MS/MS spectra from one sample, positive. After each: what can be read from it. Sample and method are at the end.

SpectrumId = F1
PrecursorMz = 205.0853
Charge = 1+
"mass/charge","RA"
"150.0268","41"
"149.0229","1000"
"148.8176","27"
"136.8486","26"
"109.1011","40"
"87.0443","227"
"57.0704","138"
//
Composition C12H13O3+; not identified further. May be an in-source fragment. Estimated probability 1.00. RT 522 s.
Annotated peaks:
57.0704: C4H9+ (loss of C8H4O3)
87.0443: C4H7O2+ (loss of C8H6O)
149.0229: C8H5O3+ (loss of C4H8)

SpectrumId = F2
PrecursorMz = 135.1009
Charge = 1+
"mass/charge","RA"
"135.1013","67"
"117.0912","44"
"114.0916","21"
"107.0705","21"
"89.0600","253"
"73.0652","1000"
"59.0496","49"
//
Composition C6H15O3+; not identified further. Estimated probability 1.00. RT 551 s.
Annotated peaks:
59.0496: C3H7O+ (loss of C3H8O2)
73.0652: C4H9O+ (loss of C2H6O2)
89.0600: C4H9O2+ (loss of C2H6O)
117.0912: C6H13O2+ (loss of H2O)
135.1013: precursor

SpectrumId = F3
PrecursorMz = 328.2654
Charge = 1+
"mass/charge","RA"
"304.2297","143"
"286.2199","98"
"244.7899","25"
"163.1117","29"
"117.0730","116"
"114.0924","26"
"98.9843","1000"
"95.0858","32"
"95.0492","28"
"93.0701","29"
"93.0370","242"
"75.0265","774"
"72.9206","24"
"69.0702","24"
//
No annotation. RT 500 s.

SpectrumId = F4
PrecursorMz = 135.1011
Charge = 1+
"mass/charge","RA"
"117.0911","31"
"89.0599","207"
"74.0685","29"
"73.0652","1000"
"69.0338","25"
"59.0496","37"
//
Composition C6H15O3+; not identified further. Estimated probability 1.00. RT 478 s.
Annotated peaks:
73.0652: C4H9O+ (loss of C2H6O2)
89.0599: C4H9O2+ (loss of C2H6O)

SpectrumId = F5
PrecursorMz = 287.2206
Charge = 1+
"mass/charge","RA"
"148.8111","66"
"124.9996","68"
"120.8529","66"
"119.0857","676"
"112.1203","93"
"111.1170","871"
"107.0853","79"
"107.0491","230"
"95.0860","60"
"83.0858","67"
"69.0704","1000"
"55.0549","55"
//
Best structure, with high confidence: 2,2,4-Trimethyl-1,3-pentadienol diisobutyrate, CC(C)C(=O)OCC(C)(C)C(OC(=O)C(C)C)C(C)C (C16H30O4, [M+H]+). Estimated probability 0.93. RT 507 s.
Annotated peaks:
55.0549: C4H7+
69.0704: C5H9+
83.0858: C6H11+
95.0860: C7H11+ (loss of C9H20O4)
107.0491: C7H7O+ (loss of C9H24O3)
107.0853: C8H11+ (loss of C8H20O4)
111.1170: C8H15+ (loss of C8H16O4)
119.0857: C9H11+ (loss of C7H20O4)
Candidates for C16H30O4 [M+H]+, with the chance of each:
2,2,4-Trimethyl-1,3-pentadienol diisobutyrate, CC(C)C(=O)OCC(C)(C)C(OC(=O)C(C)C)C(C)C, p=0.93
something else, p=0.07

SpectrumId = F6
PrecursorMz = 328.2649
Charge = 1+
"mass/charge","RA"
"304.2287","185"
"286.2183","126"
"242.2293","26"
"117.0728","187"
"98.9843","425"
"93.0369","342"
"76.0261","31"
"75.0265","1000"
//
No confident match or formula. RT 522 s.

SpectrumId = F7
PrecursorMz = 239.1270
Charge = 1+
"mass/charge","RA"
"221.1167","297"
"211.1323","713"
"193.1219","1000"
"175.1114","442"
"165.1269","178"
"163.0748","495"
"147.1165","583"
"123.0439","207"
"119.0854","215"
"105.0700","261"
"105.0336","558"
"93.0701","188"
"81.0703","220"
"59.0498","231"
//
Ion C13H19O4+, likely [M+H]+ of C13H18O4; structure open. Estimated probability 0.92. RT 518 s.
Annotated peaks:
59.0498: C3H7O+ (loss of C10H12O3)
81.0703: C6H9+ (loss of C7H10O4)
93.0701: C7H9+ (loss of C6H10O4)
105.0336: C7H5O+ (loss of C6H14O3)
105.0700: C8H9+ (loss of C5H10O4)
119.0854: C9H11+ (loss of C4H8O4)
123.0439: C7H7O2+ (loss of C6H12O2)
147.1165: C11H15+ (loss of C2H4O4)
163.0748: C10H11O2+ (loss of C3H8O2)
165.1269: C11H17O+ (loss of C2H2O3)
175.1114: C12H15O+ (loss of CH2O2 + H2O)
193.1219: C12H17O2+ (loss of CH2O2)
211.1323: C12H19O3+ (loss of CO)
221.1167: C13H17O3+ (loss of H2O)
Candidates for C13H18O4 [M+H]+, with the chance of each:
Sporothriolide, C=C1C(=O)OC2C(CCCCCC)OC(=O)C12, p=0.09
2-(2-hexyl-5-oxo-2H-furan-4-yl)prop-2-enoic acid, C=C(C(=O)O)C1=CC(CCCCCC)OC1=O, p=0.03
something else, p=0.88

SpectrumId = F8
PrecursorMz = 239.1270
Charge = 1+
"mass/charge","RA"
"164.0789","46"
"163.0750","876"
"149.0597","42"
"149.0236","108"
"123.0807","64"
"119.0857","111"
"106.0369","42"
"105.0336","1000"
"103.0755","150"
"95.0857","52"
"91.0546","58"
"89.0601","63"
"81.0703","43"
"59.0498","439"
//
Ion C13H19O4+, likely [M+H]+ of C13H18O4; structure open. Estimated probability 0.99. RT 474 s.
Annotated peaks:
59.0498: C3H7O+ (loss of C10H12O3)
81.0703: C6H9+ (loss of C7H10O4)
89.0601: C4H9O2+ (loss of C9H10O2)
91.0546: C7H7+ (loss of C6H12O4)
95.0857: C7H11+ (loss of C6H8O4)
103.0755: C5H11O2+ (loss of C8H8O2)
105.0336: C7H5O+ (loss of C6H14O3)
119.0857: C9H11+ (loss of C4H8O4)
123.0807: C8H11O+ (loss of C5H8O3)
149.0597: C9H9O2+ (loss of C4H10O2)
163.0750: C10H11O2+ (loss of C3H8O2)
Candidates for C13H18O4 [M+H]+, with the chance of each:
2-[2-(2-methoxyethoxy)ethoxy]-1-phenylethanone, COCCOCCOCC(=O)c1ccccc1, p=0.14
1-(2-hydroxypropoxy)propan-2-yl benzoate, CC(O)COCC(C)OC(=O)c1ccccc1, p=0.09
something else, p=0.77

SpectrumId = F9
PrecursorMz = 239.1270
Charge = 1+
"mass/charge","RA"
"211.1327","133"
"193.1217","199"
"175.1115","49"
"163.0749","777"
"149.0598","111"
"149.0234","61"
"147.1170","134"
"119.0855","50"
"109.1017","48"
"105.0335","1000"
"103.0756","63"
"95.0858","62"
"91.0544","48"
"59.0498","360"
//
Ion C13H19O4+, likely [M+H]+ of C13H18O4; structure open. Estimated probability 0.95. RT 528 s.
Annotated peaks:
59.0498: C3H7O+ (loss of C10H12O3)
91.0544: C7H7+ (loss of C6H12O4)
95.0858: C7H11+ (loss of C6H8O4)
103.0756: C5H11O2+ (loss of C8H8O2)
105.0335: C7H5O+ (loss of C6H14O3)
109.1017: C8H13+ (loss of C5H6O4)
119.0855: C9H11+ (loss of C4H8O4)
147.1170: C11H15+ (loss of C2H4O4)
149.0598: C9H9O2+ (loss of C4H10O2)
163.0749: C10H11O2+ (loss of C3H8O2)
175.1115: C12H15O+ (loss of CH2O2 + H2O)
193.1217: C12H17O2+ (loss of CH2O2)
211.1327: C12H19O3+ (loss of CO)
Candidates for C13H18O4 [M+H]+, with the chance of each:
2-[2-(2-methoxyethoxy)ethoxy]-1-phenylethanone, COCCOCCOCC(=O)c1ccccc1, p=0.14
1-(2-hydroxypropoxy)propan-2-yl benzoate, CC(O)COCC(C)OC(=O)c1ccccc1, p=0.09
something else, p=0.77

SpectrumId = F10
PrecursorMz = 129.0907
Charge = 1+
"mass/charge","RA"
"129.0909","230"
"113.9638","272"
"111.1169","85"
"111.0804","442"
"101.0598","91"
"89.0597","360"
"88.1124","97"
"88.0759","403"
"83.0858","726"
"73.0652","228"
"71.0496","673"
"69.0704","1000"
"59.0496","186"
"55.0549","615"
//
Ion C7H13O2+, likely [M+H]+ of C7H12O2; structure open. Estimated probability 0.90. RT 483 s.
Annotated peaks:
55.0549: C4H7+ (loss of C3H6O2)
59.0496: C3H7O+ (loss of C4H6O)
69.0704: C5H9+ (loss of C2H4O2)
71.0496: C4H7O+ (loss of C3H6O)
73.0652: C4H9O+ (loss of C3H4O)
83.0858: C6H11+ (loss of CH2O2)
101.0598: C5H9O2+ (loss of C2H4)
111.0804: C7H11O+ (loss of H2O)
129.0909: precursor

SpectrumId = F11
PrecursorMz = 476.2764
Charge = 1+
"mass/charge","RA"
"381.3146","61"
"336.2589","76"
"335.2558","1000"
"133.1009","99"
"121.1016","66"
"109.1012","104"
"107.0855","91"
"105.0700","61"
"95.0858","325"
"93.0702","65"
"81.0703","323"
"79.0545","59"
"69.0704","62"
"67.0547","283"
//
[M+H]+ of LPE 18:3, C23H42NO7P (rule-based lipid annotation). RT 536 s.
Annotated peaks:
67.0547: C5H7+
69.0704: C5H9+
79.0545: C6H7+
81.0703: C6H9+
93.0702: C7H9+
95.0858: C7H11+
105.0700: C8H9+
107.0855: C8H11+
109.1012: C8H13+
121.1016: C9H13+
133.1009: C10H13+

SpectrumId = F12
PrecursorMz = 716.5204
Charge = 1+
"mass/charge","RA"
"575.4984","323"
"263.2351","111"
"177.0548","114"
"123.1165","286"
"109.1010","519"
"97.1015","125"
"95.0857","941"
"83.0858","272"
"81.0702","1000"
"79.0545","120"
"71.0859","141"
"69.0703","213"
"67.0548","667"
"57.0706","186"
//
Fragments are those of a phosphatidylethanolamine. Mass fits PE 34:2, C39H74NO8P, as [M+H]+. RT 555 s.
Annotated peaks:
57.0706: C4H9+
67.0548: C5H7+
69.0703: C5H9+
71.0859: C5H11+
79.0545: C6H7+
81.0702: C6H9+
83.0858: C6H11+
95.0857: C7H11+
97.1015: C7H13+
109.1010: C8H13+
123.1165: C9H15+
177.0548: C10H9O3+

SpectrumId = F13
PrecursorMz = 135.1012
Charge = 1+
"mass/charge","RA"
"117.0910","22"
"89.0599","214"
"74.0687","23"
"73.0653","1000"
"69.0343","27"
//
Composition C6H15O3+; not identified further. Likely class: Organooxygen compounds. Estimated probability 1.00. RT 530 s.
Annotated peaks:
73.0653: C4H9O+ (loss of C2H6O2)
89.0599: C4H9O2+ (loss of C2H6O)

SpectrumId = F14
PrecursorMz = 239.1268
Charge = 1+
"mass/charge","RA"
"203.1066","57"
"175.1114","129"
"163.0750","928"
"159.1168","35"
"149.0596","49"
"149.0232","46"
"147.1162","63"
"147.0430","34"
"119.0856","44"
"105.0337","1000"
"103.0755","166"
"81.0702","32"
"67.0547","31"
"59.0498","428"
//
Ion C13H19O4+, likely [M+H]+ of C13H18O4; structure open. Estimated probability 0.97. RT 560 s.
Annotated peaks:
59.0498: C3H7O+ (loss of C10H12O3)
103.0755: C5H11O2+ (loss of C8H8O2)
105.0337: C7H5O+ (loss of C6H14O3)
119.0856: C9H11+ (loss of C4H8O4)
147.1162: C11H15+ (loss of C2H4O4)
149.0596: C9H9O2+ (loss of C4H10O2)
163.0750: C10H11O2+ (loss of C3H8O2)
175.1114: C12H15O+ (loss of CH2O2 + H2O)
203.1066: C13H15O2+ (loss of 2 H2O)
Candidates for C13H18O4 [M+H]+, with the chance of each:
2-[2-(2-methoxyethoxy)ethoxy]-1-phenylethanone, COCCOCCOCC(=O)c1ccccc1, p=0.14
1-(2-hydroxypropoxy)propan-2-yl benzoate, CC(O)COCC(C)OC(=O)c1ccccc1, p=0.09
something else, p=0.77

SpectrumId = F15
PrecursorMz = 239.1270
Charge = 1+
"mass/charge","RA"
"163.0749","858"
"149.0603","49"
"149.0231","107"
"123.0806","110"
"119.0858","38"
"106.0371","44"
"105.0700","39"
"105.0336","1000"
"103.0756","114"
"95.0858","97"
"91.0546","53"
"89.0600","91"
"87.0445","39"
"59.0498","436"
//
Ion C13H19O4+, likely [M+H]+ of C13H18O4; structure open. Estimated probability 0.96. RT 496 s.
Annotated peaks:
59.0498: C3H7O+ (loss of C10H12O3)
89.0600: C4H9O2+ (loss of C9H10O2)
91.0546: C7H7+ (loss of C6H12O4)
95.0858: C7H11+ (loss of C6H8O4)
103.0756: C5H11O2+ (loss of C8H8O2)
105.0336: C7H5O+ (loss of C6H14O3)
123.0806: C8H11O+ (loss of C5H8O3)
149.0603: C9H9O2+ (loss of C4H10O2)
163.0749: C10H11O2+ (loss of C3H8O2)
Candidates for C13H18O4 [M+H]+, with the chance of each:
2-[2-(2-methoxyethoxy)ethoxy]-1-phenylethanone, COCCOCCOCC(=O)c1ccccc1, p=0.14
1-(2-hydroxypropoxy)propan-2-yl benzoate, CC(O)COCC(C)OC(=O)c1ccccc1, p=0.09
something else, p=0.77

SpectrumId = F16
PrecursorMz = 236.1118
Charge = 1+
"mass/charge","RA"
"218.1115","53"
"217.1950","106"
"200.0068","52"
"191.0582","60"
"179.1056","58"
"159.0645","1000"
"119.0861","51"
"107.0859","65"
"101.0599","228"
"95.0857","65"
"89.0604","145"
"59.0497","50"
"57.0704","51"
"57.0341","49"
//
Ion C9H18NO6+, likely [M+NH4]+ of C9H14O6; structure open. Estimated probability 0.96. RT 479 s.
Annotated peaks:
57.0341: C3H5O+ (loss of C6H13NO5)
57.0704: C4H9+ (loss of C5H9NO6)
59.0497: C3H7O+ (loss of C6H11NO5)
89.0604: C4H9O2+ (loss of C5H9NO4)
95.0857: C7H11+ (loss of C2H7NO6)
101.0599: C5H9O2+ (loss of C4H9NO4)
107.0859: C8H11+ (loss of CH7NO6)
159.0645: C7H11O4+ (loss of C2H7NO2)
Candidates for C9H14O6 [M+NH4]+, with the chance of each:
1,1-diacetyloxypropan-2-yl acetate, CC(=O)OC(C)C(OC(C)=O)OC(C)=O, p=0.24
triacetin, CC(=O)OCC(COC(C)=O)OC(C)=O, p=0.22
something else, p=0.54

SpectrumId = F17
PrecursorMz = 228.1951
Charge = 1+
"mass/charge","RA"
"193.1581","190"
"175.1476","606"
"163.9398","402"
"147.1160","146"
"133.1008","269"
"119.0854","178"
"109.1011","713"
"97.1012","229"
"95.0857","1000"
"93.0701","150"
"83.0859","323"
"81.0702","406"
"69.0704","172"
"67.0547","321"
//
Composition C13H26NO2+; not identified further. Estimated probability 1.00. RT 523 s.
Annotated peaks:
67.0547: C5H7+ (loss of C8H19NO2)
69.0704: C5H9+ (loss of C8H17NO2)
81.0702: C6H9+ (loss of C7H17NO2)
83.0859: C6H11+ (loss of C7H15NO2)
93.0701: C7H9+ (loss of C6H17NO2)
95.0857: C7H11+ (loss of C6H15NO2)
97.1012: C7H13+ (loss of C6H13NO2)
109.1011: C8H13+ (loss of C5H13NO2)
119.0854: C9H11+ (loss of C4H15NO2)
133.1008: C10H13+ (loss of C3H13NO2)
147.1160: C11H15+ (loss of C2H11NO2)
175.1476: C13H19+ (loss of 2 H2O + NH3)
193.1581: C13H21O+ (loss of H2O + NH3)

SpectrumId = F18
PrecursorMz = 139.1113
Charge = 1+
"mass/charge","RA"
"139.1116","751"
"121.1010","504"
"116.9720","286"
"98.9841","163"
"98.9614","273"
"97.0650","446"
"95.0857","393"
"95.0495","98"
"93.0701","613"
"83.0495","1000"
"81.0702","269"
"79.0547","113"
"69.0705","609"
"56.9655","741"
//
Composition C9H15O+; not identified further. May be an in-source fragment. Estimated probability 1.00. RT 532 s.
Annotated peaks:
69.0705: C5H9+ (loss of C4H6O)
79.0547: C6H7+ (loss of C3H8O)
81.0702: C6H9+ (loss of C3H6O)
83.0495: C5H7O+ (loss of C4H8)
93.0701: C7H9+ (loss of C2H6O)
95.0495: C6H7O+ (loss of C3H8)
95.0857: C7H11+ (loss of C2H4O)
97.0650: C6H9O+ (loss of C3H6)
121.1010: C9H13+ (loss of H2O)
139.1116: precursor

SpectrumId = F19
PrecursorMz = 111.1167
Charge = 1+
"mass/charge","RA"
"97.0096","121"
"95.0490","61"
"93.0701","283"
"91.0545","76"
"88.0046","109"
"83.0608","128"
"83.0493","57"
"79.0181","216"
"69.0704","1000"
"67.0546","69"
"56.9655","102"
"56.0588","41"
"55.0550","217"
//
Composition C8H15+; not identified further. Estimated probability 1.00. RT 527 s.
Annotated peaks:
55.0550: C4H7+ (loss of C4H8)
67.0546: C5H7+ (loss of C3H8)
69.0704: C5H9+ (loss of C3H6)

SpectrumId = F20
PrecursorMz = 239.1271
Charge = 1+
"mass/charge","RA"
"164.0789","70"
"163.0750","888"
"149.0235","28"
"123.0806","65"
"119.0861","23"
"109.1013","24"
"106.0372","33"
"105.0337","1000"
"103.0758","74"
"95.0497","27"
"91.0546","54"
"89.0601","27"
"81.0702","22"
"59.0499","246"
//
Ion C13H19O4+, likely [M+H]+ of C13H18O4; structure open. Estimated probability 0.98. RT 507 s.
Annotated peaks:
59.0499: C3H7O+ (loss of C10H12O3)
91.0546: C7H7+ (loss of C6H12O4)
103.0758: C5H11O2+ (loss of C8H8O2)
105.0337: C7H5O+ (loss of C6H14O3)
123.0806: C8H11O+ (loss of C5H8O3)
163.0750: C10H11O2+ (loss of C3H8O2)
Candidates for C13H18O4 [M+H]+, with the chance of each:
2-[2-(2-methoxyethoxy)ethoxy]-1-phenylethanone, COCCOCCOCC(=O)c1ccccc1, p=0.14
1-(2-hydroxypropoxy)propan-2-yl benzoate, CC(O)COCC(C)OC(=O)c1ccccc1, p=0.09
something else, p=0.77

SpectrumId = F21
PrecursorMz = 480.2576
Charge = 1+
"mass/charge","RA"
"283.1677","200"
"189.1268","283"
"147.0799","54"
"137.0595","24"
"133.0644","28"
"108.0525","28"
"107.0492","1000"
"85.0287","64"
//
Putatively 2-[1,7-bis(4-hydroxyphenyl)heptan-3-yloxy]-6-(hydroxymethyl)oxane-3,4,5-triol (C25H34O8, [M+NH4]+): OCC1OC(OC(CCCCc2ccc(O)cc2)CCc2ccc(O)cc2)C(O)C(O)C1O No standard was run, so an isomer is possible. RT 491 s.
Annotated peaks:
85.0287: C4H5O2+
107.0492: C7H7O+
133.0644: C9H9O+
147.0799: C10H11O+
189.1268: C13H17O+
283.1677: C19H23O2+ (loss of C6H15NO6)

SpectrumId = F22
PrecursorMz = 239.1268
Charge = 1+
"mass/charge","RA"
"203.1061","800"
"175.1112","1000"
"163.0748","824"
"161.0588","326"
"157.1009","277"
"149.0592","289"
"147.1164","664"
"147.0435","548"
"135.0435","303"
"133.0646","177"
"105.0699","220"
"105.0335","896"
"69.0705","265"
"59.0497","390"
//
Ion C13H19O4+, likely [M+H]+ of C13H18O4; structure open. Estimated probability 0.97. RT 549 s.
Annotated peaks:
59.0497: C3H7O+ (loss of C10H12O3)
69.0705: C5H9+ (loss of C8H10O4)
105.0335: C7H5O+ (loss of C6H14O3)
105.0699: C8H9+ (loss of C5H10O4)
133.0646: C9H9O+ (loss of C4H10O3)
135.0435: C8H7O2+ (loss of C5H12O2)
147.1164: C11H15+ (loss of C2H4O4)
149.0592: C9H9O2+ (loss of C4H10O2)
157.1009: C12H13+ (loss of CH6O4)
161.0588: C10H9O2+ (loss of C3H10O2)
163.0748: C10H11O2+ (loss of C3H8O2)
175.1112: C12H15O+ (loss of CH2O2 + H2O)
203.1061: C13H15O2+ (loss of 2 H2O)
Candidates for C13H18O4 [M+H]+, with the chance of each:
Sporothriolide, C=C1C(=O)OC2C(CCCCCC)OC(=O)C12, p=0.06
CCCCC=C1OC(=O)C2=C1CCC(O)C2O, p=0.04
something else, p=0.90

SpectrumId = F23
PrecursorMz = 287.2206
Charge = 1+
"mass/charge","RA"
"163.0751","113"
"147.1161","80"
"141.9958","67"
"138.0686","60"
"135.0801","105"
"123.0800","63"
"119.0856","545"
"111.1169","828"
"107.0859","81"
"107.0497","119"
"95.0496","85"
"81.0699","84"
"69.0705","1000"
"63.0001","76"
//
Best structure, with high confidence: 2,2,4-Trimethyl-1,3-pentadienol diisobutyrate, CC(C)C(=O)OCC(C)(C)C(OC(=O)C(C)C)C(C)C (C16H30O4, [M+H]+). Estimated probability 0.92. RT 497 s.
Annotated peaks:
69.0705: C5H9+
81.0699: C6H9+
95.0496: C6H7O+ (loss of C10H24O3)
107.0497: C7H7O+ (loss of C9H24O3)
107.0859: C8H11+ (loss of C8H20O4)
111.1169: C8H15+ (loss of C8H16O4)
119.0856: C9H11+ (loss of C7H20O4)
123.0800: C8H11O+ (loss of C8H20O3)
135.0801: C9H11O+ (loss of C7H20O3)
147.1161: C11H15+ (loss of C5H16O4)
Candidates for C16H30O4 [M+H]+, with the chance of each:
2,2,4-Trimethyl-1,3-pentadienol diisobutyrate, CC(C)C(=O)OCC(C)(C)C(OC(=O)C(C)C)C(C)C, p=0.92
something else, p=0.08

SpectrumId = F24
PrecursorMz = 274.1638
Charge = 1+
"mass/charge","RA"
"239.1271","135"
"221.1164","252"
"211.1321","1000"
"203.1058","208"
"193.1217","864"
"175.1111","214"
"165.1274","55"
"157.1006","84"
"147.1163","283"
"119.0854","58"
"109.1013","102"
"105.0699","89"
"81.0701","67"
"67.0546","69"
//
Ion C13H24NO5+, likely [M+NH4]+ of C13H20O5; structure open. Estimated probability 0.97. RT 522 s.
Annotated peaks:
67.0546: C5H7+
81.0701: C6H9+ (loss of C7H15NO5)
105.0699: C8H9+ (loss of C5H15NO5)
109.1013: C8H13+ (loss of C5H11NO5)
119.0854: C9H11+ (loss of C4H13NO5)
147.1163: C11H15+ (loss of C2H9NO5)
157.1006: C12H13+ (loss of CH11NO5)
165.1274: C11H17O+ (loss of C2H7NO4)
175.1111: C12H15O+ (loss of CH9NO4)
193.1217: C12H17O2+ (loss of CH7NO3)
203.1058: C13H15O2+ (loss of H9NO3)
211.1321: C12H19O3+ (loss of CH5NO2)
221.1164: C13H17O3+ (loss of 2 H2O + NH3)
239.1271: C13H19O4+ (loss of H2O + NH3)

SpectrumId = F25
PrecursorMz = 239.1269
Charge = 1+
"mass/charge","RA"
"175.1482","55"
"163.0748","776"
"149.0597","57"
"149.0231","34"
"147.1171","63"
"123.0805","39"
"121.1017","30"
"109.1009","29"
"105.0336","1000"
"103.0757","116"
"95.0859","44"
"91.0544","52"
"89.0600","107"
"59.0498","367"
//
Ion C13H19O4+, likely [M+H]+ of C13H18O4; structure open. Estimated probability 0.97. RT 539 s.
Annotated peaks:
59.0498: C3H7O+ (loss of C10H12O3)
89.0600: C4H9O2+ (loss of C9H10O2)
91.0544: C7H7+ (loss of C6H12O4)
95.0859: C7H11+ (loss of C6H8O4)
103.0757: C5H11O2+ (loss of C8H8O2)
105.0336: C7H5O+ (loss of C6H14O3)
147.1171: C11H15+ (loss of C2H4O4)
149.0597: C9H9O2+ (loss of C4H10O2)
163.0748: C10H11O2+ (loss of C3H8O2)
Candidates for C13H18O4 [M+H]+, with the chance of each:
2-[2-(2-methoxyethoxy)ethoxy]-1-phenylethanone, COCCOCCOCC(=O)c1ccccc1, p=0.14
1-(2-hydroxypropoxy)propan-2-yl benzoate, CC(O)COCC(C)OC(=O)c1ccccc1, p=0.09
something else, p=0.77

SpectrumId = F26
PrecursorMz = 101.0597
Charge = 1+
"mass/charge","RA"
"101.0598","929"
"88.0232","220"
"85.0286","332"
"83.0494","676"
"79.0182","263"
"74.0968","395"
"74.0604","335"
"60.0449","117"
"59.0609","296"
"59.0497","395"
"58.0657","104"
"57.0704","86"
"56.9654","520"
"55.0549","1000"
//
Ion C5H9O2+, likely [M+H]+ of C5H8O2; structure open. Estimated probability 0.94. RT 477 s.
Annotated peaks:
55.0549: C4H7+ (loss of CH2O2)
57.0704: C4H9+ (loss of CO2)
59.0497: C3H7O+ (loss of C2H2O)
83.0494: C5H7O+ (loss of H2O)
85.0286: C4H5O2+ (loss of CH4)
101.0598: precursor
Candidates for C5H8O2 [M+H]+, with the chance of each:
Acetylacetone, CC(=O)CC(C)=O, p=0.10
Gamma-Valerolactone, CC1CCC(=O)O1, p=0.04
3,3-Dimethylacrylic acid, CC(C)=CC(=O)O, p=0.04
Glutaraldehyde, O=CCCCC=O, p=0.04
Tiglic acid, CC=C(C)C(=O)O, p=0.03
something else, p=0.75

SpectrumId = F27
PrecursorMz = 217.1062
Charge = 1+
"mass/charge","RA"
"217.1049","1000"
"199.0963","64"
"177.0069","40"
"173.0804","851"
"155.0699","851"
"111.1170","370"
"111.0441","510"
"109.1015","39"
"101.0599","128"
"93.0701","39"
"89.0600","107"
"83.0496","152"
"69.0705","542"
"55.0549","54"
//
No confident match or formula. RT 510 s.

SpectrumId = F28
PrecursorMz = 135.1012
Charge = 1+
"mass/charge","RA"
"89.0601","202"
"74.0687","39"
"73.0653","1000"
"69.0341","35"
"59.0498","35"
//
Composition C6H15O3+; not identified further. Estimated probability 1.00. RT 561 s.
Annotated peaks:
73.0653: C4H9O+ (loss of C2H6O2)
89.0601: C4H9O2+ (loss of C2H6O)

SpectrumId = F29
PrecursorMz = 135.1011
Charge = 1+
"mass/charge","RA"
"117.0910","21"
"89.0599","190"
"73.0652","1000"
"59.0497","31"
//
Composition C6H15O3+; not identified further. Estimated probability 1.00. RT 540 s.
Annotated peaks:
73.0652: C4H9O+ (loss of C2H6O2)
89.0599: C4H9O2+ (loss of C2H6O)

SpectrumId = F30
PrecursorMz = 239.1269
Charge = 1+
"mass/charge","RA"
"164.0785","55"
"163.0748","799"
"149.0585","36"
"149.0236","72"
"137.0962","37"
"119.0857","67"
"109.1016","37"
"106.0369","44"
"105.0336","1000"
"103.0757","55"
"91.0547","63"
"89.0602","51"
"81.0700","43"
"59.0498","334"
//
Ion C13H19O4+, likely [M+H]+ of C13H18O4; structure open. Estimated probability 0.99. RT 485 s.
Annotated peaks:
59.0498: C3H7O+ (loss of C10H12O3)
81.0700: C6H9+ (loss of C7H10O4)
89.0602: C4H9O2+ (loss of C9H10O2)
91.0547: C7H7+ (loss of C6H12O4)
103.0757: C5H11O2+ (loss of C8H8O2)
105.0336: C7H5O+ (loss of C6H14O3)
119.0857: C9H11+ (loss of C4H8O4)
163.0748: C10H11O2+ (loss of C3H8O2)
Candidates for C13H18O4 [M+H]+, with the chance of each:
2-[2-(2-methoxyethoxy)ethoxy]-1-phenylethanone, COCCOCCOCC(=O)c1ccccc1, p=0.14
1-(2-hydroxypropoxy)propan-2-yl benzoate, CC(O)COCC(C)OC(=O)c1ccccc1, p=0.09
something else, p=0.77

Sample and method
Listed for the study as a whole: Bacteria, Fungi
Acquired on: Q Exactive Plus
Sample: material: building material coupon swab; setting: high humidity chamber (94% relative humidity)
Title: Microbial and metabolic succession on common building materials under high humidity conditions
